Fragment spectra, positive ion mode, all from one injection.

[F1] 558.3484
vs >50%: m/z 215.128 [C11H19O4+]
m 4-15%: m/z 89.060 [C4H9O2+], 97.101 [C7H13+], 125.096 [C8H13O+], 133.086 [C6H13O3+], 259.154 [C13H23O5+], 303.180 [C15H27O6+], 347.207, 523.312 [C25H47O11+ (loss of H2O + NH3)]
w <4%: m/z 83.086, 99.044, 107.086, 197.117, 391.233
-> Likely formula C25H48O12 ([M+NH4]+, ion C25H52NO12+). RT 426 s.
Structure candidates for C25H48O12 [M+NH4]+, most likely first: O=C(O)CCCCCCCC(=O)OCCOCCOCCOCCOCCOCCOCCOCCO (in silico), p=13% | O=C(CCCCCCCC(=O)OCCOCCOCCOCCO)OCCOCCOCCOCCO (in silico), p=9% | something else, p=78%

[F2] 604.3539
vs >50%: m/z 89.060 [C4H9O2+], 133.086 [C6H13O3+]
s 15-50%: m/z 87.044 [C4H7O2+], 99.044 [C5H7O2+], 111.044 [C6H7O2+], 155.070 [C8H11O3+]
m 4-15%: m/z 83.049 [C5H7O+], 125.060 [C7H9O2+], 129.055 [C6H9O3+], 131.070 [C6H11O3+], 173.081 [C8H13O4+], 177.112 [C8H17O4+], 199.096 [C10H15O4+], 587.328 [C26H51O14+ (loss of NH3)]
-> Likely formula C26H50O14 ([M+NH4]+, ion C26H54NO14+). RT 285 s.

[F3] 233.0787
vs >50%: m/z 151.076 [C9H11O2+ (loss of C2H3NaO2)]
s 15-50%: m/z 123.081 [C8H11O+ (loss of C3H3NaO3)], 183.102, 233.079 [C11H14NaO4+ (precursor)]
m 4-15%: m/z 95.086 [C7H11+ (loss of C4H3NaO4)], 105.070 [C8H9+ (loss of C3H5NaO4)], 133.065 [C9H9O+ (loss of C2H5NaO3)]
w <4%: m/z 115.075, 119.086, 137.096, 143.070, 161.081, 165.091, 215.128
-> Likely formula C11H14O4 ([M+Na]+, ion C11H14NaO4+). RT 378 s.
Structure candidates for C11H14O4 [M+Na]+, most likely first: COc1ccc(CCC(=O)O)cc1OC, p=16% | something else, p=84%

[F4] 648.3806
vs >50%: m/z 89.060 [C4H9O2+], 133.086 [C6H13O3+]
s 15-50%: m/z 87.044 [C4H7O2+], 99.044 [C5H7O2+], 111.044 [C6H7O2+], 155.070 [C8H11O3+]
m 4-15%: m/z 83.049 [C5H7O+], 125.060 [C7H9O2+], 129.055 [C6H9O3+], 131.070 [C6H11O3+], 137.060 [C8H9O2+], 173.081 [C8H13O4+], 177.112 [C8H17O4+], 631.354 [C28H55O15+ (loss of NH3)]
-> Likely formula C28H54O15 ([M+NH4]+, ion C28H58NO15+). RT 294 s.
Structure candidates for C28H54O15 [M+NH4]+, most likely first: OCCOCCOCCOCCOCCOCCOC1COC2C(OCCOCCOCCOCCOCCO)COC12 (in silico), p=14% | something else, p=86%

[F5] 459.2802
vs >50%: m/z 89.060 [C4H9O2+], 133.086 [C6H13O3+]
m 4-15%: m/z 87.044 [C4H7O2+], 177.112 [C8H17O4+]
w <4%: m/z 107.070, 131.070, 221.138
-> Composition C20H43O11+; not identified further. Likely class: Organooxygen compounds. RT 266 s.

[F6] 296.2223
vs >50%: m/z 90.055 [C3H8NO2+]
s 15-50%: m/z 81.070 [C6H9+], 138.091 [C8H12NO+ (loss of C9H18O2)]
m 4-15%: m/z 95.086 [C7H11+], 107.086 [C8H11+ (loss of C9H19NO3)], 109.101 [C8H13+ (loss of C9H17NO3)], 119.086 [C9H11+ (loss of C8H19NO3)], 123.117 [C9H15+ (loss of C8H15NO3)], 129.091 [C7H13O2+ (loss of C10H17NO)], 133.101 [C10H13+ (loss of C7H17NO3)], 147.117 [C11H15+ (loss of C6H15NO3)], 189.164 [C14H21+ (loss of C3H9NO3)], 278.142, 296.223 [C17H30NO3+ (precursor)]
-> Likely formula C17H29NO3 ([M+H]+, ion C17H30NO3+). Likely class: Carboxylic acids and derivatives. RT 400 s.

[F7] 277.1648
vs >50%: m/z 97.101 [C7H13+ (loss of C6H12O6)], 125.096 [C8H13O+ (loss of C5H12O5)], 203.128 [C10H19O4+ (loss of C3H6O2)]
s 15-50%: m/z 83.086 [C6H11+ (loss of C7H14O6)], 107.086 [C8H11+ (loss of C5H14O6)], 135.080 [C9H11O+ (loss of C4H14O5)], 153.091, 189.112 [C9H17O4+ (loss of C4H8O2)], 227.128 [C12H19O4+ (loss of CH6O2)], 259.154 [C13H23O5+ (loss of H2O)]
m 4-15%: m/z 79.054 [C6H7+ (loss of C7H18O6)], 93.070 [C7H9+ (loss of C6H16O6)], 157.122 [C9H17O2+ (loss of C4H8O4)], 171.102 [C9H15O3+ (loss of C4H10O3)]
-> Likely formula C13H24O6 ([M+H]+, ion C13H25O6+). RT 418 s.
Structure candidates for C13H24O6 [M+H]+, most likely first: 9-O-(2,3-dihydroxypropyl) 1-O-methyl nonanedioate, COC(=O)CCCCCCCC(=O)OCC(O)CO (in silico), p=7% | something else, p=93%

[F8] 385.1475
vs >50%: m/z 385.148 [C16H26NaO9+ (precursor)]
m 4-15%: m/z 213.074 [C8H14NaO5+ (loss of C8H12O4)], 239.089 [C10H16NaO5+ (loss of C6H10O4)]
w <4%: m/z 147.080 [C10H11O+], 155.070 [C8H11O3+], 161.096 [C11H13O+], 169.047 [C6H10NaO4+], 173.081 [C8H13O4+], 189.091 [C12H13O2+ (loss of C4H13NaO7)], 195.063 [C8H12NaO4+ (loss of C8H14O5)], 217.106 [C10H17O5+ (loss of C6H9NaO4)], 221.117 [C13H17O3+ (loss of C3H9NaO6)], 257.099 [C10H18NaO6+ (loss of C6H8O3)], 310.206
-> Likely formula C16H26O9 ([M+Na]+, ion C16H26NaO9+). Likely class: Carboxylic acids and derivatives. RT 367 s.
Structure candidates for C16H26O9 [M+Na]+, most likely first: O=C(O)CCCCC(=O)OCCOC(=O)CCCCC(=O)OCCO (in silico), p=19% | something else, p=81%

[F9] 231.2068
vs >50%: m/z 170.154 [C10H20NO+ (loss of C2H7NO)]
m 4-15%: m/z 214.180 [C12H24NO2+ (loss of NH3)], 231.207 [C12H27N2O2+ (precursor)]
w <4%: m/z 88.076
-> Likely formula C12H26N2O2 ([M+H]+, ion C12H27N2O2+). RT 341 s.
Structure candidates for C12H26N2O2 [M+H]+, most likely first: N-[2-(2-hydroxyethylamino)ethyl]octanamide, CCCCCCCC(=O)NCCNCCO, p=15% | something else, p=85%

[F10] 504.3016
vs >50%: m/z 89.060 [C4H9O2+], 117.055 [C5H9O3+], 133.086 [C6H13O3+]
s 15-50%: m/z 177.112 [C8H17O4+]
m 4-15%: m/z 87.044 [C4H7O2+], 103.075 [C5H11O2+], 147.102 [C7H15O3+], 161.081 [C7H13O4+]
w <4%: m/z 85.065, 107.070, 131.070, 175.098, 371.229, 487.275
-> Likely formula C21H42O12 ([M+NH4]+, ion C21H46NO12+). Likely class: Carboxylic acids and derivatives. RT 315 s.
Structure candidates for C21H42O12 [M+NH4]+, most likely first: O=C(O)CCOCCOCCOCCOCCOCCOCCOCCOCCOCCO, p=7% | COC(=O)COCCOCCOCCOCCOCCOCCOCCOCCOCCO, p=7% | something else, p=86%

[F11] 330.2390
vs >50%: m/z 171.149 [C9H19N2O+ (loss of C7H13NO3)]
s 15-50%: m/z 86.097 [C5H12N+], 199.144 [C10H19N2O2+ (loss of C6H13NO2)]
m 4-15%: m/z 185.165 [C10H21N2O+ (loss of C6H11NO3)], 213.160 [C11H21N2O2+ (loss of C5H11NO2)], 231.171 [C11H23N2O3+ (loss of C5H9NO)], 249.112, 277.108, 295.118, 313.126
w <4%: m/z 76.040, 132.102, 231.102, 267.123
-> Likely formula C16H31N3O4 ([M+H]+, ion C16H32N3O4+). RT 262 s.
Structure candidates for C16H31N3O4 [M+H]+, most likely first: Val-Val-Ile, CCC(C)C(NC(=O)C(NC(=O)C(N)C(C)C)C(C)C)C(=O)O, p=25% | Val-Val-Leu, CC(C)CC(NC(=O)C(NC(=O)C(N)C(C)C)C(C)C)C(=O)O, p=16% | something else, p=59%

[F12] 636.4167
vs >50%: m/z 89.060 [C4H9O2+], 133.086 [C6H13O3+]
s 15-50%: m/z 177.112 [C8H17O4+]
m 4-15%: m/z 87.044 [C4H7O2+], 131.070 [C6H11O3+], 591.360 [C26H55O14+ (loss of C2H7N)], 636.417 [C28H62NO14+ (precursor)]
w <4%: m/z 107.071, 117.091, 175.097, 221.139, 283.176, 327.202
-> Likely formula C28H58O14 ([M+NH4]+, ion C28H62NO14+). Likely class: Organooxygen compounds. RT 298 s.
Structure candidates for C28H58O14 [M+NH4]+, most likely first: CCOCCOCCOCCOCCOCCOCCOCCOCCOCCOCCOCCOCCOCCO, p=19% | OCCOCCOCCOCCOCCOCCOCCCCOCCOCCOCCOCCOCCOCCO (in silico), p=13% | something else, p=68%

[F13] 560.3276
vs >50%: m/z 89.060 [C4H9O2+], 133.086 [C6H13O3+]
s 15-50%: m/z 87.044 [C4H7O2+], 99.044 [C5H7O2+], 111.044 [C6H7O2+], 155.070 [C8H11O3+], 543.301 [C24H47O13+ (loss of NH3)]
m 4-15%: m/z 83.049 [C5H7O+], 125.060 [C7H9O2+], 131.070 [C6H11O3+], 173.081 [C8H13O4+], 177.112 [C8H17O4+], 199.097 [C10H15O4+], 305.160 [C14H25O7+]
-> Likely formula C24H46O13 ([M+NH4]+, ion C24H50NO13+). RT 274 s.

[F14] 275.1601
vs >50%: m/z 86.097 [C5H12N+ (loss of C7H11NO5)], 146.118 [C7H16NO2+ (loss of C5H7NO3)]
s 15-50%: m/z 84.045 [C4H6NO+ (loss of C8H17NO4)], 142.123
m 4-15%: m/z 130.050 [C5H8NO3+ (loss of C7H15NO2)], 184.133 [C10H18NO2+ (loss of C2H5NO3)], 198.113 [C10H16NO3+ (loss of C2H7NO2)], 212.128 [C11H18NO3+ (loss of CH5NO2)], 214.123, 257.128, 258.112, 258.134 [C12H20NO5+ (loss of NH3)]
w <4%: m/z 161.132, 169.086 [C9H13O3+ (loss of C3H10N2O2)]
-> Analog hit: gamma-Glutamylleucine | CC(C)CC(NC(=O)CCC(N)C(=O)O)C(=O)O | [M+H]+ | delta +14.0157 | +CH2. 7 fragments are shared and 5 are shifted. So [M+H]+ of C12H22N2O5. Most simply one more CH2 (methylated form or homolog), position undetermined. The formula is firmer than the structure. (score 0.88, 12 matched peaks). RT 256 s.

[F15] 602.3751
vs >50%: m/z 215.128 [C11H19O4+]
s 15-50%: m/z 89.060 [C4H9O2+], 259.154 [C13H23O5+]
m 4-15%: m/z 97.101 [C7H13+], 125.096 [C8H13O+], 133.086 [C6H13O3+], 303.180 [C15H27O6+], 347.207
w <4%: m/z 99.044, 107.086, 177.113, 197.117, 241.143, 567.338
-> Likely formula C27H52O13 ([M+NH4]+, ion C27H56NO13+). RT 430 s.
Structure candidates for C27H52O13 [M+NH4]+, most likely first: O=C(O)CCCCCCCC(=O)OCCOCCOCCOCCOCCOCCOCCOCCOCCO (in silico), p=15% | O=C(CCCCCCCC(=O)OCCOCCOCCOCCOCCO)OCCOCCOCCOCCO (in silico), p=7% | something else, p=78%

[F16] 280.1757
vs >50%: m/z 125.096 [C8H13O+ (loss of C4H13NO5)], 189.112 [C9H17O4+ (loss of C3H9NO2)], 227.128 [C12H19O4+ (loss of 2 H2O + NH3)], 245.139 [C12H21O5+ (loss of H2O + NH3)]
s 15-50%: m/z 97.101 [C7H13+ (loss of C5H13NO6)]
m 4-15%: m/z 79.054 [C6H7+], 83.086 [C6H11+ (loss of C6H15NO6)], 107.086 [C8H11+ (loss of C4H15NO6)], 113.060 [C6H9O2+ (loss of C6H17NO4)], 135.081 [C9H11O+ (loss of C3H15NO5)], 153.091 [C9H13O2+ (loss of C3H13NO4)], 171.102 [C9H15O3+ (loss of C3H11NO3)], 187.148, 201.112 [C10H17O4+ (loss of C2H9NO2)]
-> Likely formula C12H22O6 ([M+NH4]+, ion C12H26NO6+). RT 330 s.

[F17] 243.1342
vs >50%: m/z 84.045 [C4H6NO+ (loss of C7H13NO3)], 86.097 [C5H12N+ (loss of C6H7NO4)], 123.081 [C8H11O+ (loss of C3H8N2O3)], 132.102 [C6H14NO2+ (loss of C5H5NO2)], 197.129 [C10H17N2O2+ (loss of CH2O2)]
s 15-50%: m/z 95.086 [C7H11+ (loss of C4H8N2O4)], 151.075 [C9H11O2+ (loss of C2H8N2O2)], 183.113 [C9H15N2O2+ (loss of C2H4O2)]
m 4-15%: m/z 81.070 [C6H9+ (loss of C5H10N2O4)], 105.070 [C8H9+ (loss of C3H10N2O4)], 129.066 [C5H9N2O2+ (loss of C6H10O2)], 141.091 [C8H13O2+ (loss of C3H6N2O2)], 187.097 [C9H15O4+ (loss of C2H4N2)], 243.135 [C11H19N2O4+ (precursor)]
-> Composition C11H19N2O4+; not identified further. Likely class: Carboxylic acids and derivatives. RT 258 s.

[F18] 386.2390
vs >50%: m/z 89.060 [C4H9O2+], 103.039 [C4H7O3+], 133.086 [C6H13O3+]
s 15-50%: m/z 87.044 [C4H7O2+], 103.075 [C5H11O2+], 177.113 [C8H17O4+], 305.139, 333.134, 351.145, 386.235 [C16H36NO9+ (precursor)]
m 4-15%: m/z 80.055, 102.068, 323.149, 369.156
-> Likely formula C16H32O9 ([M+NH4]+, ion C16H36NO9+). RT 325 s.

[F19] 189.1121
vs >50%: m/z 97.101 [C7H13+ (loss of C2H4O4)], 125.096 [C8H13O+ (loss of CH2O2 + H2O)]
s 15-50%: m/z 83.086 [C6H11+ (loss of C3H6O4)], 107.086 [C8H11+ (loss of CH6O4)], 189.112 [C9H17O4+ (precursor)]
m 4-15%: m/z 79.054 [C6H7+ (loss of C3H10O4)], 81.070 [C6H9+ (loss of C3H8O4)], 93.070 [C7H9+ (loss of C2H8O4)], 135.080 [C9H11O+ (loss of 3 H2O)], 143.107 [C8H15O2+ (loss of CH2O2)], 153.091 [C9H13O2+ (loss of 2 H2O)], 171.102 [C9H15O3+ (loss of H2O)]
w <4%: m/z 83.049 [C5H7O+ (loss of C4H10O3)], 111.080 [C7H11O+ (loss of C2H6O3)]
-> [M+H]+, C9H16O4, O=C(O)CCCCCCCC(=O)O, Azelaic acid [level 2]. RT 352 s.

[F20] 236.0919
vs >50%: m/z 88.039 [C3H6NO2+ (loss of C9H8O2)], 176.071 [C10H10NO2+ (loss of C2H4O2)], 218.081 [C12H12NO3+ (loss of H2O)], 236.092 [C12H14NO4+ (precursor)]
s 15-50%: m/z 131.049 [C9H7O+ (loss of C3H7NO3)], 148.076 [C9H10NO+ (loss of C3H4O3)], 158.060 [C10H8NO+ (loss of C2H6O3)], 159.044 [C10H7O2+ (loss of C2H7NO2)]
m 4-15%: m/z 82.029 [C4H4NO+ (loss of C8H10O3)], 113.060 [C6H9O2+ (loss of C6H5NO2)], 163.075 [C10H11O2+ (loss of C2H3NO2)], 186.055 [C11H8NO2+ (loss of CH6O2)], 191.126, 204.102
-> Composition C12H14NO4+; not identified further. RT 322 s.

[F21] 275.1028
vs >50%: m/z 159.092 [C10H11N2+ (loss of C4H4O4)], 184.076 [C12H10NO+ (loss of C2H5NO3)], 202.086 [C12H12NO2+ (loss of C2H3NO2)]
m 4-15%: m/z 118.065 [C8H8N+ (loss of C6H7NO4)], 130.065 [C9H8N+ (loss of C5H7NO4)], 156.081 [C11H10N+ (loss of C3H5NO4)], 168.081 [C12H10N+ (loss of C2H5NO4)], 188.071 [C11H10NO2+ (loss of C3H5NO2)], 212.071 [C13H10NO2+ (loss of CH5NO2)], 240.066 [C14H10NO3+ (loss of H2O + NH3)], 258.076 [C14H12NO4+ (loss of NH3)], 275.102 [C14H15N2O4+ (precursor)]
w <4%: m/z 185.108, 229.099
-> Best formula C14H14N2O4 as [M+H]+; not identified further. RT 265 s.

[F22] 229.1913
vs >50%: m/z 100.112 [C6H14N+ (loss of C6H11NO2)], 173.165 [C9H21N2O+ (loss of C3H4O)]
s 15-50%: m/z 156.139 [C9H18NO+ (loss of C3H7NO)], 229.191 [C12H25N2O2+ (precursor)]
m 4-15%: m/z 86.060 [C4H8NO+ (loss of C8H17NO)], 117.139 [C6H17N2+ (loss of C6H8O2)], 137.060, 151.076, 165.091, 169.086, 211.181 [C12H23N2O+ (loss of H2O)]
w <4%: m/z 83.086, 123.081, 190.115
-> Composition C12H25N2O2+; not identified further. RT 284 s.

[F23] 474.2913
vs >50%: m/z 89.060 [C4H9O2+], 103.039 [C4H7O3+], 133.086 [C6H13O3+]
s 15-50%: m/z 87.044 [C4H7O2+], 131.070 [C6H11O3+], 177.112 [C8H17O4+], 429.233 [C18H37O11+ (loss of C2H7N)]
m 4-15%: m/z 147.065 [C6H11O4+], 175.097 [C8H15O4+], 191.092 [C8H15O5+], 207.124 [C9H19O5+], 235.118 [C10H19O6+], 327.201 [C14H31O8+ (loss of C6H13NO3)], 474.291 [C20H44NO11+ (precursor)]
-> Likely formula C20H40O11 ([M+NH4]+, ion C20H44NO11+). RT 259 s.
Structure candidates for C20H40O11 [M+NH4]+, most likely first: CCOC(=O)COCCOCCOCCOCCOCCOCCOCCOCCO (in silico), p=19% | something else, p=81%

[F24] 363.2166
vs >50%: m/z 121.065 [C8H9O+], 363.218 [C21H31O5+ (precursor)]
s 15-50%: m/z 97.065 [C6H9O+], 267.174 [C19H23O+ (loss of C2H8O4)], 309.185 [C21H25O2+ (loss of 3 H2O)], 327.196 [C21H27O3+ (loss of 2 H2O)]
m 4-15%: m/z 109.065 [C7H9O+], 123.080 [C8H11O+], 145.101 [C11H13+], 147.117 [C11H15+], 241.159 [C17H21O+ (loss of C4H10O4)], 269.190 [C19H25O+ (loss of C2H6O4)], 297.185 [C20H25O2+ (loss of CH6O3)], 345.207 [C21H29O4+ (loss of H2O)]
-> C21H30O5, seen as [M+H]+. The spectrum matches Hydrocortisone, CC12CCC(=O)C=C1CCC1C2C(O)CC2(C)C1CCC2(O)C(=O)CO (MSI level 2). RT 414 s.

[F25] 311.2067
vs >50%: m/z 83.049 [C5H7O+], 89.060 [C4H9O2+]
s 15-50%: m/z 103.075 [C5H11O2+], 133.086 [C6H13O3+ (loss of C8H18O4)], 139.050, 191.083, 247.096
m 4-15%: m/z 147.102 [C7H15O3+ (loss of C7H16O4)], 205.086, 219.101, 265.106, 279.134, 293.100, 293.147
-> Likely formula C14H30O7 ([M+H]+, ion C14H31O7+). RT 265 s.

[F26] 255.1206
vs >50%: m/z 255.121 [C11H20NaO5+ (precursor)]
s 15-50%: m/z 81.070 [C6H9+ (loss of C5H11NaO5)], 123.117 [C9H15+ (loss of C2H5NaO5)]
m 4-15%: m/z 95.086 [C7H11+ (loss of C4H9NaO5)], 98.097, 154.159, 193.170
w <4%: m/z 79.054 [C6H7+ (loss of C5H13NaO5)], 107.086 [C8H11+ (loss of C3H9NaO5)], 121.101 [C9H13+ (loss of C2H7NaO5)], 149.096 [C10H13O+ (loss of CH7NaO4)], 177.091 [C11H13O2+ (loss of H7NaO3)], 191.107, 237.111
-> Composition C11H20NaO5+; not identified further. Another ion of the same compound would help confirm this. RT 376 s.

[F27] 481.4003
vs >50%: m/z 481.400 [C28H53N2O4+ (precursor)]
s 15-50%: m/z 140.144 [C9H18N+]
m 4-15%: m/z 81.070 [C6H9+], 84.081 [C5H10N+], 123.117 [C9H15+], 342.264 [C19H36NO4+ (loss of C9H17N)]
w <4%: m/z 79.054, 89.060, 95.049, 95.085, 107.085, 111.044, 119.086, 133.086
-> [M+H]+ of C28H52N2O4. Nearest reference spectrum Bis(2,2,6,6-tetramethyl-4-piperidyl)sebacate, CC1(C)CC(OC(=O)CCCCCCCCC(=O)OC2CC(C)(C)NC(C)(C)C2)CC(C)(C)N1; the fit is partial, so an isomer is as likely. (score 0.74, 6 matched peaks). RT 393 s.

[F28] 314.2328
vs >50%: m/z 90.055 [C3H8NO2+]
s 15-50%: m/z 296.223 [C17H30NO3+ (loss of H2O)]
m 4-15%: m/z 76.040 [C2H6NO2+], 81.070 [C6H9+], 95.086 [C7H11+], 107.086 [C8H11+], 109.101 [C8H13+], 123.117 [C9H15+ (loss of C8H17NO4)], 133.101 [C10H13+ (loss of C7H19NO4)], 177.055, 189.164 [C14H21+ (loss of C3H11NO4)], 215.167, 221.154 [C14H21O2+ (loss of C3H11NO2)], 296.186
-> Composition C17H32NO4+; not identified further. Likely class: Carboxylic acids and derivatives. RT 404 s.

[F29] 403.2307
vs >50%: m/z 331.209 [C15H32NaO6+ (loss of C3H4O2)], 403.230 [C18H36NaO8+ (precursor)]
w <4%: m/z 83.050, 93.071, 95.086, 105.070, 107.086, 273.167, 297.148, 313.201, 339.160, 357.171, 385.161, 385.208
-> Likely formula C18H36O8 ([M+Na]+, ion C18H36NaO8+). Likely class: Carboxylic acids and derivatives. RT 415 s.
Structure candidates for C18H36O8 [M+Na]+, most likely first: CCC(C)COCCOCCOCCOCCOCCOCCC(=O)O, p=27% | CCCCCOCCOCCOCCOCCOCCOCCC(=O)O, p=22% | CC(O)COC(C)COC(C)COC(C)COC(C)COCCC(=O)O, p=5% | something else, p=46%

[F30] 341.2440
vs >50%: m/z 154.123 [C9H16NO+ (loss of C9H17NO3)], 261.185 [C17H25O2+ (loss of CH8N2O2)], 278.212 [C17H28NO2+ (loss of CH5NO2)], 295.238 [C17H31N2O2+ (loss of CH2O2)]
s 15-50%: m/z 133.101 [C10H13+], 145.101 [C11H13+ (loss of C7H20N2O4)], 159.117 [C12H15+ (loss of C6H18N2O4)], 171.149 [C9H19N2O+ (loss of C9H14O3)], 225.164 [C17H21+ (loss of CH12N2O4)], 243.175 [C17H23O+ (loss of CH10N2O3)], 260.201 [C17H26NO+ (loss of CH7NO3)], 305.222 [C18H29N2O2+ (loss of 2 H2O)]
m 4-15%: m/z 149.096 [C10H13O+ (loss of C8H20N2O3)], 323.234 [C18H31N2O3+ (loss of H2O)]
-> Composition C18H33N2O4+; not identified further. RT 411 s.

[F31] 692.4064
vs >50%: m/z 89.060 [C4H9O2+], 133.086 [C6H13O3+]
s 15-50%: m/z 87.044 [C4H7O2+], 99.044 [C5H7O2+], 155.070 [C8H11O3+]
m 4-15%: m/z 83.049 [C5H7O+], 95.049 [C6H7O+], 111.044 [C6H7O2+], 125.059 [C7H9O2+], 131.070 [C6H11O3+], 173.081 [C8H13O4+], 177.112 [C8H17O4+], 199.096 [C10H15O4+], 675.378
-> Likely formula C30H58O16 ([M+NH4]+, ion C30H62NO16+). RT 307 s.

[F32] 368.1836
vs >50%: m/z 76.040 [C2H6NO2+], 163.112 [C11H15O+], 203.143 [C14H19O+ (loss of C6H8NNaO3)], 221.154 [C14H21O2+ (loss of C6H6NNaO2)]
s 15-50%: m/z 93.070 [C7H9+], 95.086 [C7H11+], 97.065 [C6H9O+], 119.086 [C9H11+], 123.080 [C8H11O+], 135.117 [C10H15+], 145.101 [C11H13+], 161.133 [C12H17+], 185.133 [C14H17+ (loss of C6H10NNaO4)], 296.186 [C16H26NO4+ (loss of C4HNa)]
-> Composition C20H27NNaO4+; not identified further. Another ion of the same compound would help confirm this. RT 290 s.

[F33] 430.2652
vs >50%: m/z 87.044 [C4H7O2+]
s 15-50%: m/z 89.060 [C4H9O2+]
m 4-15%: m/z 103.039 [C4H7O3+], 133.086 [C6H13O3+]
w <4%: m/z 117.055, 131.071, 177.112, 219.123, 349.128, 367.140, 377.120, 395.131, 413.238, 430.260 [C18H40NO10+ (precursor)]
-> Likely formula C18H36O10 ([M+NH4]+, ion C18H40NO10+). RT 299 s.
Structure candidates for C18H36O10 [M+NH4]+, most likely first: CC(=O)OCCOCCOCCOCCOCCOCCOCCOCCO (in silico), p=19% | OCCOCCOCCOC=COCCOCCOCCOCCOCCO, p=4% | something else, p=77%

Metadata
Source given for the study: environmental samples
Acquired on: Q Exactive
This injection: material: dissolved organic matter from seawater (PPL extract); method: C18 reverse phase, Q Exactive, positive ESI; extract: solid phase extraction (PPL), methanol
Data set: Lab ETNP 2017 and 2018
Tags: DOM, marine metabolomes
Repository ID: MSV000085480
